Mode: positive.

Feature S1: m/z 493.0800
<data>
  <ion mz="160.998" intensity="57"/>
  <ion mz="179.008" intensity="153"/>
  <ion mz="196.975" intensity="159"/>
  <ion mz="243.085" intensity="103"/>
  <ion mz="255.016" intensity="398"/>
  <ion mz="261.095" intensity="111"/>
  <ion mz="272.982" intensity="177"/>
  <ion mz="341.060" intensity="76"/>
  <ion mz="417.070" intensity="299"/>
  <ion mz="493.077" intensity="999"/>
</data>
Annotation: Not annotated. RT 3.0 min.

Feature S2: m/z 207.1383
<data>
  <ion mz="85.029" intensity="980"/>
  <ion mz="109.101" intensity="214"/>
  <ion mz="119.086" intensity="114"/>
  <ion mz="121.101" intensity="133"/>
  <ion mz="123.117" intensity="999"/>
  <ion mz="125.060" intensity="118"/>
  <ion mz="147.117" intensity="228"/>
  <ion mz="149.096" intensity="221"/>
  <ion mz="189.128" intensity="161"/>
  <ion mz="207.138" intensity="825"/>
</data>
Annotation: Composition C13H19O2+; not identified further. RT 1.8 min.
Annotated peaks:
  85.029 = C4H5O2+
  109.101 = C8H13+ loss of C5H6O2
  119.086 = C9H11+ loss of C4H8O2
  121.101 = C9H13+ loss of C4H6O2
  123.117 = C9H15+ loss of C4H4O2
  125.060 = C7H9O2+ loss of C6H10
  147.117 = C11H15+ loss of C2H4O2
  149.096 = C10H13O+ loss of C3H6O
  189.128 = C13H17O+ loss of H2O
  207.138 = C13H19O2+ (precursor)

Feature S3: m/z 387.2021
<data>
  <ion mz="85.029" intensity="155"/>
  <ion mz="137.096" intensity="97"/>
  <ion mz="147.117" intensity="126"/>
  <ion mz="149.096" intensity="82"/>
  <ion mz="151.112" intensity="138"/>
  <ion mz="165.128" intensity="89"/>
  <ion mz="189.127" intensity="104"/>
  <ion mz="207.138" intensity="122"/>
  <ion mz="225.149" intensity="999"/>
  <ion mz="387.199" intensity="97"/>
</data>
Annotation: Level 3: related to the [M+H]+ ion of Megastigm-5-en-4-one 9-glucoside, CC1=C(CCC(C)OC2OC(CO)C(O)C(O)C2O)C(C)(C)CCC1=O, with +O -H2 (+13.9793 Da). Ion C19H31O8+, neutral C19H30O8. The formula is firmer than the structure. RT 2.1 min.
Annotated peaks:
  85.029 = C4H5O2+
  137.096 = C9H13O+
  147.117 = C11H15+
  149.096 = C10H13O+
  165.128 = C11H17O+
  189.127 = C13H17O+
  207.138 = C13H19O2+
  225.149 = C13H21O3+
  387.199 = C19H31O8+ (precursor)

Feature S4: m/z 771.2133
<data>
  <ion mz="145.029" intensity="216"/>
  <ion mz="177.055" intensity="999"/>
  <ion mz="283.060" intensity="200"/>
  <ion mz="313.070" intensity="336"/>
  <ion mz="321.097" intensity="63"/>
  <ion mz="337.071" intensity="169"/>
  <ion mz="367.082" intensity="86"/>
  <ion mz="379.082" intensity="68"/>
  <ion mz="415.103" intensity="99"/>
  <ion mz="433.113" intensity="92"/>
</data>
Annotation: Composition C37H39O18+; not identified further. Likely class: Flavonoids. RT 2.7 min.
Annotated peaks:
  145.029 = C9H5O2+
  177.055 = C10H9O3+
  283.060 = C16H11O5+
  313.070 = C17H13O6+
  321.097 = C16H17O7+
  337.071 = C19H13O6+
  367.082 = C20H15O7+
  379.082 = C21H15O7+
  415.103 = C21H19O9+
  433.113 = C21H21O10+

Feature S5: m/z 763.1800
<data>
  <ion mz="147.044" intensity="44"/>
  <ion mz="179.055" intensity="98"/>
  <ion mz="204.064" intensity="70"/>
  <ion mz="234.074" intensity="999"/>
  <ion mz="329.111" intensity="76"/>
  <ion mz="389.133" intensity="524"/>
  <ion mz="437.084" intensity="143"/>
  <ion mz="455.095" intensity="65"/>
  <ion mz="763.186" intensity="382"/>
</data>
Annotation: Unassigned. RT 2.7 min.

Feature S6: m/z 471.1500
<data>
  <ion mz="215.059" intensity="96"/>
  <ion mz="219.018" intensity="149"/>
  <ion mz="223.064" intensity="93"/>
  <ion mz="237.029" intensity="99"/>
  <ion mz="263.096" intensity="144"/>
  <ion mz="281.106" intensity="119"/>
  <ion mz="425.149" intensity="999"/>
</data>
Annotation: Not annotated. RT 1.9 min.

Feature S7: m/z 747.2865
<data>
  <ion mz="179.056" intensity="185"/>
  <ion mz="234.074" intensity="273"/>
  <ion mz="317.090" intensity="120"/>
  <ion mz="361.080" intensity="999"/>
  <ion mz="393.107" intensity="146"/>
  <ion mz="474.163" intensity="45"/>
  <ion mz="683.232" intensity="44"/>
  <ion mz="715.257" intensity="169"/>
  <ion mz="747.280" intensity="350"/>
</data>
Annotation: No confident match or formula. RT 2.8 min.

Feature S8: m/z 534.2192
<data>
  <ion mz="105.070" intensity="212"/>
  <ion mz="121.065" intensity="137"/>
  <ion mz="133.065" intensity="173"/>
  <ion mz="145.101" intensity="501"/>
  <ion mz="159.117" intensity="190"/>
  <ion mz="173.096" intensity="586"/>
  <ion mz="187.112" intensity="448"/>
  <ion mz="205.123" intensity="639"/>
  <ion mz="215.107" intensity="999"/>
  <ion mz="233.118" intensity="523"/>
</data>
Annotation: C23H36NO13+; most likely C23H32O13 as [M+NH4]+. No structure assigned. RT 3.1 min.
Annotated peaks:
  105.070 = C8H9+
  121.065 = C8H9O+
  133.065 = C9H9O+
  145.101 = C11H13+
  159.117 = C12H15+
  173.096 = C12H13O+
  187.112 = C13H15O+
  205.123 = C13H17O2+
  215.107 = C14H15O2+
  233.118 = C14H17O3+

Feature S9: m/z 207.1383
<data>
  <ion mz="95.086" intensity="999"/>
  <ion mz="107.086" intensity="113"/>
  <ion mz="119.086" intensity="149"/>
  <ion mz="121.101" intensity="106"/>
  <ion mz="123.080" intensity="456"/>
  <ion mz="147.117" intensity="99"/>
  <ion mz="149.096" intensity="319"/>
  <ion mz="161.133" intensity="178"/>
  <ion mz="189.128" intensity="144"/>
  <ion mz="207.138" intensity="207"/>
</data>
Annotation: Composition C13H19O2+; not identified further. RT 1.9 min.
Possible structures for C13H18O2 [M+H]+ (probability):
  4-Oxo-b-ionone, CC(=O)C=CC1=C(C)C(=O)CCC1(C)C: 0.08
  3,5,5-trimethyl-4-[(E)-3-oxobut-1-enyl]cyclohex-2-en-1-one, CC(=O)C=CC1C(C)=CC(=O)CC1(C)C: 0.05
  not listed: 0.87
Annotated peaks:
  95.086 = C7H11+
  107.086 = C8H11+
  119.086 = C9H11+ loss of C4H8O2
  121.101 = C9H13+ loss of C4H6O2
  123.080 = C8H11O+ loss of C5H8O
  147.117 = C11H15+ loss of C2H4O2
  149.096 = C10H13O+ loss of C3H6O
  161.133 = C12H17+ loss of CH2O2
  189.128 = C13H17O+ loss of H2O
  207.138 = C13H19O2+ (precursor)

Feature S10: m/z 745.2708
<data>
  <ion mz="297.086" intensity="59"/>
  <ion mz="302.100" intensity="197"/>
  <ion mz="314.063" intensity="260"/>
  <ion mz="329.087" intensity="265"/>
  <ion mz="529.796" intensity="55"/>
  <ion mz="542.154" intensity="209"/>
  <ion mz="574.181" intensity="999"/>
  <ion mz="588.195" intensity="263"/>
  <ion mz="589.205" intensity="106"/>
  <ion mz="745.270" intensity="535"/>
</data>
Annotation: Unknown. RT 3.4 min.

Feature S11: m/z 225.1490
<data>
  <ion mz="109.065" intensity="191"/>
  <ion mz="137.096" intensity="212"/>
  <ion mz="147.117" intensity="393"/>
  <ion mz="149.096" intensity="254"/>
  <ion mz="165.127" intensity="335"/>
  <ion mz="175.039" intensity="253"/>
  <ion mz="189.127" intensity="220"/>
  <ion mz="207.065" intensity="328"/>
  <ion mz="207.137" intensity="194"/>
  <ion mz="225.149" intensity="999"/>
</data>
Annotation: C13H21O3+; most likely C13H20O3 as [M+H]+. No structure assigned. RT 2.1 min.
Annotated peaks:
  109.065 = C7H9O+
  137.096 = C9H13O+ loss of C4H8O2
  147.117 = C11H15+ loss of C2H6O3
  149.096 = C10H13O+ loss of C3H8O2
  165.127 = C11H17O+ loss of C2H4O2
  189.127 = C13H17O+ loss of 2 H2O
  207.137 = C13H19O2+ loss of H2O
  225.149 = C13H21O3+ (precursor)

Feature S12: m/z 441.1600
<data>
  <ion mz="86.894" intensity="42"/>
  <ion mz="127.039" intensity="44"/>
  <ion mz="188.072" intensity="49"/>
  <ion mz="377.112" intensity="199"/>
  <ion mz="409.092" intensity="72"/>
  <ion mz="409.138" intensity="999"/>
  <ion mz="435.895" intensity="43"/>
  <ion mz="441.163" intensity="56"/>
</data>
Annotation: Unassigned. RT 3.0 min.

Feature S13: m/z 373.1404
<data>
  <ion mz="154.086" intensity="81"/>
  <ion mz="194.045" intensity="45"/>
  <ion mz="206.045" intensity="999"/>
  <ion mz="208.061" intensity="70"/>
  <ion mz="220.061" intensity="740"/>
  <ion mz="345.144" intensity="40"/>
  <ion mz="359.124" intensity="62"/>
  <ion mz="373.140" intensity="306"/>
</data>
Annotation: Tentative composition C19H21N2O6+. RT 2.7 min.
Annotated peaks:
  154.086 = C8H12NO2+
  194.045 = C9H8NO4+
  206.045 = C10H8NO4+
  208.061 = C10H10NO4+
  220.061 = C11H10NO4+
  345.144 = C18H21N2O5+ loss of CO
  359.124 = C18H19N2O6+ loss of CH2
  373.140 = C19H21N2O6+ (precursor)

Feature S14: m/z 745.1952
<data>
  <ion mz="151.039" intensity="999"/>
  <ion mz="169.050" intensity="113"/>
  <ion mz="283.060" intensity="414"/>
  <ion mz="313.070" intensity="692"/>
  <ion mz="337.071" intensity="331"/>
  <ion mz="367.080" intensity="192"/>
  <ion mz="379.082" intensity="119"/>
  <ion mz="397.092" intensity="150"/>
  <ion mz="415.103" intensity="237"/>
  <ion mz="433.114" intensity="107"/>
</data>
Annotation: C35H37O18+; most likely C35H36O18 as [M+H]+. No structure assigned. RT 2.5 min.
Possible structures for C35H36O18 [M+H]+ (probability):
  COc1cc(C(=O)OCC2OC(OC3C(c4c(O)cc5oc(-c6ccc(O)cc6)cc(=O)c5c4O)OC(CO)C(O)C3O)C(O)C(O)C2O)ccc1O (in silico): 0.10
  not listed: 0.90
Annotated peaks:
  151.039 = C8H7O3+
  169.050 = C8H9O4+
  283.060 = C16H11O5+
  313.070 = C17H13O6+
  337.071 = C19H13O6+
  367.080 = C20H15O7+
  379.082 = C21H15O7+
  397.092 = C21H17O8+
  415.103 = C21H19O9+
  433.114 = C21H21O10+

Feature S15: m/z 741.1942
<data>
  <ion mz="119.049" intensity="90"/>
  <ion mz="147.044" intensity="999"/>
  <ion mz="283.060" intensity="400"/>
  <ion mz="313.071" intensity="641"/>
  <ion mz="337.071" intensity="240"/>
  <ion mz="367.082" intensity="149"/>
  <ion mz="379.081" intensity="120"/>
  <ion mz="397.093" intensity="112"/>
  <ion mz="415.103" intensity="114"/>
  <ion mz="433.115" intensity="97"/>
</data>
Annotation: No confident match or formula. RT 2.7 min.

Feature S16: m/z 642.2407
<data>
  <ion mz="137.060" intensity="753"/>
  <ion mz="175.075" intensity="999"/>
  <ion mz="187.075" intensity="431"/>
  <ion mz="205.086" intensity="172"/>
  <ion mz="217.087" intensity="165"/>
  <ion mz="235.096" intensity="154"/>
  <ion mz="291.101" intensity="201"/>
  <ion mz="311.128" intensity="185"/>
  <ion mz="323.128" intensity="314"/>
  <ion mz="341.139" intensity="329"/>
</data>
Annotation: C29H40NO15+; most likely C29H36O15 as [M+NH4]+. No structure assigned. RT 2.1 min.
Annotated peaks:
  137.060 = C8H9O2+
  175.075 = C11H11O2+
  187.075 = C12H11O2+
  205.086 = C12H13O3+
  217.087 = C13H13O3+
  235.096 = C13H15O4+
  291.101 = C19H15O3+
  311.128 = C19H19O4+
  323.128 = C20H19O4+
  341.139 = C20H21O5+

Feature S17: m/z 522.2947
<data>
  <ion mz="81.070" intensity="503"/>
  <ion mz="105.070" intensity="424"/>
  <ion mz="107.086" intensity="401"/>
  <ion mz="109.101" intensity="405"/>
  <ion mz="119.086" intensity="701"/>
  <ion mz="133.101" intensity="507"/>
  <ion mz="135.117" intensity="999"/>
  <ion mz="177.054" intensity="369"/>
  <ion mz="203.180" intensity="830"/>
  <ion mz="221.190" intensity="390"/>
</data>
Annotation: C24H44NO11+; most likely C24H40O11 as [M+NH4]+. No structure assigned. RT 3.0 min.
Annotated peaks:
  81.070 = C6H9+
  105.070 = C8H9+
  107.086 = C8H11+
  109.101 = C8H13+
  119.086 = C9H11+
  133.101 = C10H13+
  135.117 = C10H15+
  177.054 = C10H9O3+
  203.180 = C15H23+
  221.190 = C15H25O+

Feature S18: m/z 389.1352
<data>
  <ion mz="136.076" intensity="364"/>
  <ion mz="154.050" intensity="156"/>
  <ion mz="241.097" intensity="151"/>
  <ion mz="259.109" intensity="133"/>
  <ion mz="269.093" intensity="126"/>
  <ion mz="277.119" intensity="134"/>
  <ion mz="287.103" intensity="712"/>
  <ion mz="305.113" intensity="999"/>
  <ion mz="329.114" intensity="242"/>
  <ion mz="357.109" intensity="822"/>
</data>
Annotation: C19H21N2O7+; most likely C19H20N2O7 as [M+H]+. No structure assigned. RT 3.1 min.
Annotated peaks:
  136.076 = C8H10NO+
  154.050 = C7H8NO3+
  241.097 = C14H13N2O2+
  259.109 = C14H15N2O3+
  269.093 = C15H13N2O3+
  277.119 = C14H17N2O4+
  287.103 = C15H15N2O4+
  305.113 = C15H17N2O5+ loss of C4H4O2
  329.114 = C17H17N2O5+ loss of C2H4O2
  357.109 = C18H17N2O6+ loss of CH4O

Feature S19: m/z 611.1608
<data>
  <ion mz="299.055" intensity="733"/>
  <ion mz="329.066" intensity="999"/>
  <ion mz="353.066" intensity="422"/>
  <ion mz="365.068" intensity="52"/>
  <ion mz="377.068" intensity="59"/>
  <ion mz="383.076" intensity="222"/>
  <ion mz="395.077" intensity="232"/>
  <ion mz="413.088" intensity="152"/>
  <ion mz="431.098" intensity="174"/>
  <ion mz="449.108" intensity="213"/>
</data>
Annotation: Composition C27H31O16+; not identified further. RT 2.2 min.
Annotated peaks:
  299.055 = C16H11O6+
  329.066 = C17H13O7+
  353.066 = C19H13O7+
  383.076 = C20H15O8+
  413.088 = C21H17O9+
  431.098 = C21H19O10+
  449.108 = C21H21O11+

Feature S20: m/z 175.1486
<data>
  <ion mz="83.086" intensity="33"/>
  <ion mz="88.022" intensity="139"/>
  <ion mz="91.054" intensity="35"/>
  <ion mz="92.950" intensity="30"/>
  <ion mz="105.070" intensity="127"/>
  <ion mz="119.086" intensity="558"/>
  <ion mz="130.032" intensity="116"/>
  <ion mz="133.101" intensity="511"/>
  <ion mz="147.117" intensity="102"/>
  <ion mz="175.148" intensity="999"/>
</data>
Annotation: Composition C13H19+; not identified further. RT 3.1 min.
Possible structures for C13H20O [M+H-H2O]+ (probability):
  2,5,5-trimethyl-1,3,6,7-tetrahydronaphthalen-2-ol, CC1(O)CC=C2C(=CCCC2(C)C)C1: 0.12
  CC1=CC2=CC(O)CC(C)(C)C2CC1 (in silico): 0.03
  not listed: 0.85
Annotated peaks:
  83.086 = C6H11+ loss of C7H8
  91.054 = C7H7+ loss of C6H12
  105.070 = C8H9+ loss of C5H10
  119.086 = C9H11+ loss of C4H8
  133.101 = C10H13+ loss of C3H6
  147.117 = C11H15+ loss of C2H4
  175.148 = C13H19+ (precursor)

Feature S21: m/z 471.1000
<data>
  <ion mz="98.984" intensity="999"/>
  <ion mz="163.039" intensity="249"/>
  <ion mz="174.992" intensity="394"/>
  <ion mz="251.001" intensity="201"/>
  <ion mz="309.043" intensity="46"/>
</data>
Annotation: No annotation. RT 3.1 min.

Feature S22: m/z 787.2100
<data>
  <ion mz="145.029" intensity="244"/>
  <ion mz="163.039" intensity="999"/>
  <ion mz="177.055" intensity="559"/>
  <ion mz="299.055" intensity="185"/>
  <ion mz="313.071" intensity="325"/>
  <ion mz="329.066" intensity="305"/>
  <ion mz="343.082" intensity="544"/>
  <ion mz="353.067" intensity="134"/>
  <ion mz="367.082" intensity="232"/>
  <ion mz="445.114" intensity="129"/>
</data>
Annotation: C37H39O19+; most likely C37H38O19 as [M+H]+. No structure assigned. RT 2.5 min.
Possible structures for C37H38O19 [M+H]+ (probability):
  COc1cc(-c2cc(=O)c3c(O)c(C4OC(CO)C(O)C(O)C4OC4OC(COC(=O)C=Cc5ccc(O)c(O)c5)C(O)C(O)C4O)c(O)cc3o2)ccc1O (in silico): 0.09
  COc1cc2oc(-c3ccc(O)c(O)c3)cc(=O)c2c(O)c1C1OC(CO)C(O)C(O)C1OC1OC(COC(=O)C=Cc2ccc(O)c(O)c2)C(O)C(O)C1O (in silico): 0.06
  not listed: 0.85
Annotated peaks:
  145.029 = C9H5O2+
  163.039 = C9H7O3+
  177.055 = C10H9O3+
  299.055 = C16H11O6+
  313.071 = C17H13O6+
  329.066 = C17H13O7+
  343.082 = C18H15O7+
  353.067 = C19H13O7+
  367.082 = C20H15O7+
  445.114 = C22H21O10+

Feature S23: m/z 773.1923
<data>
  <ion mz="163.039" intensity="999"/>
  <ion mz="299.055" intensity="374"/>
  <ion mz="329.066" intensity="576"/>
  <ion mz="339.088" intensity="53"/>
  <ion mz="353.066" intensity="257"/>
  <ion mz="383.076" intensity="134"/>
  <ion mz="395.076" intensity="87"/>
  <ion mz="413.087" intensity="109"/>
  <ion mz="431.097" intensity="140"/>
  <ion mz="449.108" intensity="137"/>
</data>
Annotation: C36H37O19+; most likely C36H36O19 as [M+H]+. No structure assigned. RT 2.4 min.
Possible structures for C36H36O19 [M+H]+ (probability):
  O=C(C=Cc1ccc(O)c(O)c1)OCC1OC(OC2C(c3c(O)cc4oc(-c5ccc(O)c(O)c5)cc(=O)c4c3O)OC(CO)C(O)C2O)C(O)C(O)C1O (in silico): 0.14
  O=C(C=Cc1ccc(O)c(O)c1)OCC1OC(Oc2cc3oc(-c4ccc(O)c(O)c4)cc(=O)c3c(O)c2C2OC(CO)C(O)C(O)C2O)C(O)C(O)C1O (in silico): 0.06
  not listed: 0.80
Annotated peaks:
  163.039 = C9H7O3+
  299.055 = C16H11O6+
  329.066 = C17H13O7+
  339.088 = C19H15O6+
  353.066 = C19H13O7+
  383.076 = C20H15O8+
  395.076 = C21H15O8+
  413.087 = C21H17O9+
  431.097 = C21H19O10+
  449.108 = C21H21O11+

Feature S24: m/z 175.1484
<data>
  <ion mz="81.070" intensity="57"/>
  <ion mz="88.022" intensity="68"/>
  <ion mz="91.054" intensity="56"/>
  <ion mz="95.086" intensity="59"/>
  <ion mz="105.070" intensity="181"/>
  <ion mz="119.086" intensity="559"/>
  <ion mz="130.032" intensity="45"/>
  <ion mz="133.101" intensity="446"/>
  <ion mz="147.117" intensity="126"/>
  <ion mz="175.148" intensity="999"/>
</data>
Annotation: Composition C13H19+; not identified further. RT 2.8 min.
Annotated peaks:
  81.070 = C6H9+ loss of C7H10
  91.054 = C7H7+ loss of C6H12
  95.086 = C7H11+ loss of C6H8
  105.070 = C8H9+ loss of C5H10
  119.086 = C9H11+ loss of C4H8
  133.101 = C10H13+ loss of C3H6
  147.117 = C11H15+ loss of C2H4
  175.148 = C13H19+ (precursor)

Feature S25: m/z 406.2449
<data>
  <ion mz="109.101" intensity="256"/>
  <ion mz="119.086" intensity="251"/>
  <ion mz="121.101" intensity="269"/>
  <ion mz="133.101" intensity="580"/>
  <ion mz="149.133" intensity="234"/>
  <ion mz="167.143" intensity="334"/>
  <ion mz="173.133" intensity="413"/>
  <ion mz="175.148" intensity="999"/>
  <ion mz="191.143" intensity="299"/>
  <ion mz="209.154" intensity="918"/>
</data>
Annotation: C19H36NO8+; most likely C19H32O8 as [M+NH4]+. No structure assigned. Likely class: Prenol lipids. RT 2.1 min.
Annotated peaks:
  109.101 = C8H13+
  119.086 = C9H11+
  121.101 = C9H13+
  133.101 = C10H13+
  149.133 = C11H17+
  167.143 = C11H19O+
  173.133 = C13H17+
  175.148 = C13H19+
  191.143 = C13H19O+
  209.154 = C13H21O2+

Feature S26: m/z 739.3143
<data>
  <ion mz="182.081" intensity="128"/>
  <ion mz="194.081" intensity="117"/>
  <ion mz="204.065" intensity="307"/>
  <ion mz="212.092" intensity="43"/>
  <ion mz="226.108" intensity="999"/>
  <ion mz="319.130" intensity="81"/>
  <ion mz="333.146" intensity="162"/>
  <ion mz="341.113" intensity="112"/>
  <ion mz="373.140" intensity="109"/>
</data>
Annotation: No annotation. RT 2.7 min.

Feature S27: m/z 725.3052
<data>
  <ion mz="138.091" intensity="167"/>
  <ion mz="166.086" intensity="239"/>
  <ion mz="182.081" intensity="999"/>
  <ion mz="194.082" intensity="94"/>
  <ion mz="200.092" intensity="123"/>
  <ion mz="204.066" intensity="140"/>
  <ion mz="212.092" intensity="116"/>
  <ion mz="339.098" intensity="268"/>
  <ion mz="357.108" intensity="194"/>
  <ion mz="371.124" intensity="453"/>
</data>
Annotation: No annotation. RT 2.7 min.

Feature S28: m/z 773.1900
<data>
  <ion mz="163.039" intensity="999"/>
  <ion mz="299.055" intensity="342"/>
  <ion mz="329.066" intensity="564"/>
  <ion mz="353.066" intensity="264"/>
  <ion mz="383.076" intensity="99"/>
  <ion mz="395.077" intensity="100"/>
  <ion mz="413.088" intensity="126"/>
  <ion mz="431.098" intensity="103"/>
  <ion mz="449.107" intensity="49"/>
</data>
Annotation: C36H37O19+; most likely C36H36O19 as [M+H]+. No structure assigned. Likely class: Flavonoids. RT 2.5 min.
Possible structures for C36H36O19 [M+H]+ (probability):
  O=C(C=Cc1ccc(O)c(O)c1)OCC1OC(OC2C(c3c(O)cc4oc(-c5ccc(O)c(O)c5)cc(=O)c4c3O)OC(CO)C(O)C2O)C(O)C(O)C1O (in silico): 0.14
  O=C(C=Cc1ccc(O)c(O)c1)OCC1OC(Oc2cc3oc(-c4ccc(O)c(O)c4)cc(=O)c3c(O)c2C2OC(CO)C(O)C(O)C2O)C(O)C(O)C1O (in silico): 0.06
  not listed: 0.80
Annotated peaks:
  163.039 = C9H7O3+
  299.055 = C16H11O6+
  329.066 = C17H13O7+
  353.066 = C19H13O7+
  383.076 = C20H15O8+
  395.077 = C21H15O8+
  413.088 = C21H17O9+
  431.098 = C21H19O10+
  449.107 = C21H21O11+

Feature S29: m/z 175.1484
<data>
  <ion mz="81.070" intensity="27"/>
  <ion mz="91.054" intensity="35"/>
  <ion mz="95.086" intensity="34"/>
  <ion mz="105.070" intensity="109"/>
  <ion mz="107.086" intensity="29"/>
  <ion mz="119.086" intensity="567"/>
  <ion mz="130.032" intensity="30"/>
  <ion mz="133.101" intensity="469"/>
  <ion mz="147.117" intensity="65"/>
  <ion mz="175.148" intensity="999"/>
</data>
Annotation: Composition C13H19+; not identified further. RT 2.9 min.
Possible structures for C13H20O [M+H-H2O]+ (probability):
  2,5,5-trimethyl-1,3,6,7-tetrahydronaphthalen-2-ol, CC1(O)CC=C2C(=CCCC2(C)C)C1: 0.12
  CC1=CC2=CC(O)CC(C)(C)C2CC1 (in silico): 0.03
  not listed: 0.85
Annotated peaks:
  81.070 = C6H9+ loss of C7H10
  91.054 = C7H7+ loss of C6H12
  95.086 = C7H11+ loss of C6H8
  105.070 = C8H9+ loss of C5H10
  107.086 = C8H11+ loss of C5H8
  119.086 = C9H11+ loss of C4H8
  133.101 = C10H13+ loss of C3H6
  147.117 = C11H15+ loss of C2H4
  175.148 = C13H19+ (precursor)

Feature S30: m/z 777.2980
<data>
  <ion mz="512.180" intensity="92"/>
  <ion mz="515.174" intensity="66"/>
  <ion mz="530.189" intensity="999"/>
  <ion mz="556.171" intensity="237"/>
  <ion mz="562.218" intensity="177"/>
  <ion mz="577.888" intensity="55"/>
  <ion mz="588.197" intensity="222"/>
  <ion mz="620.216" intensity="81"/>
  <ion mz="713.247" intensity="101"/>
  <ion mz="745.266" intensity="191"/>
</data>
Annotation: No annotation. RT 3.1 min.

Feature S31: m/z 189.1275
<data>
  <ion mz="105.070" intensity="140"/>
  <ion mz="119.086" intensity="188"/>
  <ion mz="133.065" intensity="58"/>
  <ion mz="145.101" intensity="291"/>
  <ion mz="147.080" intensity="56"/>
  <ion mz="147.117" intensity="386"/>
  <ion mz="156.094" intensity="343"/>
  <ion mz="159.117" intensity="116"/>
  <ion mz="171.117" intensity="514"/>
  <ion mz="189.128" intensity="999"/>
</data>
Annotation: Composition C13H17O+; not identified further. RT 2.0 min.
Annotated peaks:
  105.070 = C8H9+ loss of C5H8O
  119.086 = C9H11+ loss of C4H6O
  133.065 = C9H9O+ loss of C4H8
  145.101 = C11H13+ loss of C2H4O
  147.080 = C10H11O+ loss of C3H6
  147.117 = C11H15+ loss of C2H2O
  156.094 = C12H12+•
  159.117 = C12H15+ loss of CH2O
  171.117 = C13H15+ loss of H2O
  189.128 = C13H17O+ (precursor)

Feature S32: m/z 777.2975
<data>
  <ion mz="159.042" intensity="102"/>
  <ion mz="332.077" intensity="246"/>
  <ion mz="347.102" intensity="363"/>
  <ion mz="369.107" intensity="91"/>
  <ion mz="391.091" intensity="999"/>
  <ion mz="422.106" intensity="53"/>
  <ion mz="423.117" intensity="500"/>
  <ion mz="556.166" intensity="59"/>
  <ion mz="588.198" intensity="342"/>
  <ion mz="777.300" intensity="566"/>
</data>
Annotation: No confident match or formula. RT 2.9 min.

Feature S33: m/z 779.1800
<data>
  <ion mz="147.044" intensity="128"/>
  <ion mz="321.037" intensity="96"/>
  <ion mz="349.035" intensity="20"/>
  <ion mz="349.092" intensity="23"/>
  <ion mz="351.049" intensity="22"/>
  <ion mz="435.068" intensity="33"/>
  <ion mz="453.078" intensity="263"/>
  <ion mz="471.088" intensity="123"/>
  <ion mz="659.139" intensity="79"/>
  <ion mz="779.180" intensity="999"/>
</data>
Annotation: [M+Na]+ of C36H36O18: Isoorientin 2''-[p-coumaroyl-(->6)-glucoside], O=C(C=Cc1ccc(O)cc1)OCC1OC(OC2C(c3c(O)cc4oc(-c5ccc(O)c(O)c5)cc(=O)c4c3O)OC(CO)C(O)C2O)C(O)C(O)C1O, or an isomer much like it. RT 2.4 min.
Possible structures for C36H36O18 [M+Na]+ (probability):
  Isoorientin 2''-[p-coumaroyl-(->6)-glucoside], O=C(C=Cc1ccc(O)cc1)OCC1OC(OC2C(c3c(O)cc4oc(-c5ccc(O)c(O)c5)cc(=O)c4c3O)OC(CO)C(O)C2O)C(O)C(O)C1O: 0.25
  not listed: 0.75
Annotated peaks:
  147.044 = C9H7O2+
  321.037 = C16H10NaO6+
  435.068 = C21H16NaO9+
  453.078 = C21H18NaO10+
  471.088 = C21H20NaO11+
  779.180 = C36H36NaO18+ (precursor)

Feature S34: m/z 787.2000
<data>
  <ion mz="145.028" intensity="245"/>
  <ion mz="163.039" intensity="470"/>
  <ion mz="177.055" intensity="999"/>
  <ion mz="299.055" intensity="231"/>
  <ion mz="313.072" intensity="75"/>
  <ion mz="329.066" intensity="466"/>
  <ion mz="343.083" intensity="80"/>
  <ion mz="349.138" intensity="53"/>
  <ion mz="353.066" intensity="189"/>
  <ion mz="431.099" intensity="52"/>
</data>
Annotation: No annotation. RT 2.6 min.

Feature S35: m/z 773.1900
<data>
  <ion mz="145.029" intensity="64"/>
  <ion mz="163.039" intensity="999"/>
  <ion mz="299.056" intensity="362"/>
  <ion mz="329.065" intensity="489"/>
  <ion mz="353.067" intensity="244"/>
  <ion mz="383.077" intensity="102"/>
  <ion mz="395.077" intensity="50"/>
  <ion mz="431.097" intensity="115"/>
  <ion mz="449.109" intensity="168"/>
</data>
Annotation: C36H37O19+; most likely C36H36O19 as [M+H]+. No structure assigned. Likely class: Flavonoids. RT 2.5 min.
Possible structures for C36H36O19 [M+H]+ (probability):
  O=C(C=Cc1ccc(O)c(O)c1)OCC1OC(OC2C(c3c(O)cc4oc(-c5ccc(O)c(O)c5)cc(=O)c4c3O)OC(CO)C(O)C2O)C(O)C(O)C1O (in silico): 0.14
  O=C(C=Cc1ccc(O)c(O)c1)OCC1OC(Oc2cc3oc(-c4ccc(O)c(O)c4)cc(=O)c3c(O)c2C2OC(CO)C(O)C(O)C2O)C(O)C(O)C1O (in silico): 0.06
  not listed: 0.80
Annotated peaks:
  145.029 = C9H5O2+
  163.039 = C9H7O3+
  299.056 = C16H11O6+
  329.065 = C17H13O7+
  353.067 = C19H13O7+
  383.077 = C20H15O8+
  395.077 = C21H15O8+
  431.097 = C21H19O10+
  449.109 = C21H21O11+

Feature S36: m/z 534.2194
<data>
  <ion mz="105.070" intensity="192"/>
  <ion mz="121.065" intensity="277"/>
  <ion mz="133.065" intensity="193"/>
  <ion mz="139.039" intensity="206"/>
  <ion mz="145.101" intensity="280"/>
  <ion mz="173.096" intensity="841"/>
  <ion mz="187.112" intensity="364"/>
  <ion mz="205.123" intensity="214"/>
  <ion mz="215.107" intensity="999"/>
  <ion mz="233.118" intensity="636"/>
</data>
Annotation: C23H36NO13+; most likely C23H32O13 as [M+NH4]+. No structure assigned. RT 3.0 min.
Annotated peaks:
  105.070 = C8H9+
  121.065 = C8H9O+
  133.065 = C9H9O+
  139.039 = C7H7O3+
  145.101 = C11H13+
  173.096 = C12H13O+
  187.112 = C13H15O+
  205.123 = C13H17O2+
  215.107 = C14H15O2+
  233.118 = C14H17O3+

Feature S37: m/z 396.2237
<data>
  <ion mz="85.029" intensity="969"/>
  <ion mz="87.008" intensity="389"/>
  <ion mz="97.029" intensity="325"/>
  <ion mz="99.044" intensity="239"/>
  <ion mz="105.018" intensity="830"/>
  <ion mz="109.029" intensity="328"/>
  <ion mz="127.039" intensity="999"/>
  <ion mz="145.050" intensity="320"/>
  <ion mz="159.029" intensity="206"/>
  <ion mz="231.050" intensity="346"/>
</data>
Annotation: C17H34NO9+; most likely C17H30O9 as [M+NH4]+. No structure assigned. Likely class: Fatty Acyls. RT 3.6 min.
Possible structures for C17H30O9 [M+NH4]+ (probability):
  CCCCCCCCOC1OC(COC(=O)CC(=O)O)C(O)C(O)C1O (in silico): 0.17
  not listed: 0.83
Annotated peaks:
  85.029 = C4H5O2+
  87.008 = C3H3O3+
  97.029 = C5H5O2+
  99.044 = C5H7O2+
  105.018 = C3H5O4+
  109.029 = C6H5O2+
  127.039 = C6H7O3+
  145.050 = C6H9O4+
  159.029 = C6H7O5+

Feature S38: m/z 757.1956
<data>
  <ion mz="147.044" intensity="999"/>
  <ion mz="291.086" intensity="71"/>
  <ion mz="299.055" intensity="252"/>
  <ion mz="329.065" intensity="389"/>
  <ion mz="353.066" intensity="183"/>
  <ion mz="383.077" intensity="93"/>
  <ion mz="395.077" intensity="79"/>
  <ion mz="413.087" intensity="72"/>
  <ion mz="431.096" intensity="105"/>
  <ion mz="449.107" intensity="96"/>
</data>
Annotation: [M+H]+ of C36H36O18: Isoorientin 2''-[p-coumaroyl-(->6)-glucoside], O=C(C=Cc1ccc(O)cc1)OCC1OC(OC2C(c3c(O)cc4oc(-c5ccc(O)c(O)c5)cc(=O)c4c3O)OC(CO)C(O)C2O)C(O)C(O)C1O, or an isomer much like it. RT 2.5 min.
Possible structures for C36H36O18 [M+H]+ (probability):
  Isoorientin 2''-[p-coumaroyl-(->6)-glucoside], O=C(C=Cc1ccc(O)cc1)OCC1OC(OC2C(c3c(O)cc4oc(-c5ccc(O)c(O)c5)cc(=O)c4c3O)OC(CO)C(O)C2O)C(O)C(O)C1O: 0.10
  O=C(C=Cc1ccc(O)cc1)OCC1OC(Oc2cc3oc(-c4ccc(O)c(O)c4)cc(=O)c3c(O)c2C2OC(CO)C(O)C(O)C2O)C(O)C(O)C1O (in silico): 0.07
  not listed: 0.83
Annotated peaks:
  147.044 = C9H7O2+
  291.086 = C15H15O6+
  299.055 = C16H11O6+
  329.065 = C17H13O7+
  353.066 = C19H13O7+
  383.077 = C20H15O8+
  395.077 = C21H15O8+
  413.087 = C21H17O9+
  431.096 = C21H19O10+
  449.107 = C21H21O11+

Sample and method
Organism or sample type: Cucumis melo (melon)
Instrument: Q Exactive
Material: leaves
Treatment: Bacillus subtilis triple mutant alone
Time: 5 days
Project: bacterized leaves
